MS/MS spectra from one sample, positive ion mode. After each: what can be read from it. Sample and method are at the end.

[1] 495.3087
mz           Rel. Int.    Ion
57.0704      0.27         C4H9+
71.0859      0.27         C5H11+
81.0702      0.04         C6H9+
83.0857      0.12         C6H11+
85.1014      0.21         C6H13+
95.0857      0.12         C7H11+
97.1013      0.06         C7H13+
98.9842      0.18         H4O4P+
104.1070     0.05
155.0107     0.58         C3H8O5P+
184.0738     0.11         C9H12O4+•
341.3057     1.00         C21H41O3+
342.3092     0.12
477.2975     0.05         C24H46O7P+ (loss of H2O)
Interpretation: The ion is C24H48O8P+. Likely class: Glycerophospholipids. tR 7.2 min.

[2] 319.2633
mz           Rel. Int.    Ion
67.0547      0.12         C5H7+
79.0545      0.14         C6H7+
81.0701      0.28         C6H9+
93.0701      0.39         C7H9+
95.0856      0.32         C7H11+
107.0856     0.48         C8H11+
109.1020     0.11         C8H13+
119.0859     0.08         C9H11+
121.1017     0.67         C9H13+
123.1169     0.09         C9H15+
133.1018     0.08         C10H13+
135.1167     0.35         C10H15+
147.1174     0.11         C11H15+
149.1324     0.14         C11H17+
161.1324     0.08         C12H17+
163.1484     0.13         C12H19+
171.1167     0.11         C13H15+
177.1638     0.12         C13H21+
185.1320     0.07
189.1655     0.08
191.1795     0.09         C14H23+
319.2637     1.00         C21H35O2+ precursor
Interpretation: The ion is C21H35O2+. tR 7.6 min.

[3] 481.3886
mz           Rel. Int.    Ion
57.0141      0.05
57.0705      0.20         C4H9+
67.0545      0.06         C5H7+
69.0703      0.05         C5H9+
71.0859      0.23         C5H11+
81.0701      0.07         C6H9+
83.0855      0.05         C6H11+
85.1016      0.08         C6H13+
86.0971      0.06
95.0857      1.00         C7H11+
481.3876     0.24         C29H53O5+ precursor
Interpretation: The ion is best explained as C29H53O5+. tR 7.6 min.

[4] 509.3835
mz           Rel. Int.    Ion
51.9573      0.07
55.0548      0.36         C4H7+
67.0547      0.14         C5H7+
69.0703      0.36         C5H9+
79.0547      0.08         C6H7+
81.0703      0.27         C6H9+
83.0857      0.54         C6H11+
93.0699      0.09         C7H9+
95.0856      0.27         C7H11+
97.1013      1.00         C7H13+
107.0855     0.17         C8H11+
109.1012     0.12         C8H13+
122.1041     0.07
125.0961     0.89         C8H13O+
135.1169     0.11         C10H15+
162.1342     0.07
171.1017     0.10         C9H15O3+
189.1124     0.41         C9H17O4+
227.1283     0.15         C12H19O4+
305.1958     0.07         C15H29O6+
307.1865     0.08
509.3851     0.40         C30H53O6+ precursor
Interpretation: Best ion formula, uncertain: C30H53O6+. tR 8.5 min.

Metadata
Source: Mus musculus
Acquired on: Q Exactive
Preparation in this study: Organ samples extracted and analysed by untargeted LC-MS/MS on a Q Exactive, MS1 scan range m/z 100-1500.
Sex: female
Data set: ABX 3D Mouse Plates 22-28
Keywords: 3DMouse
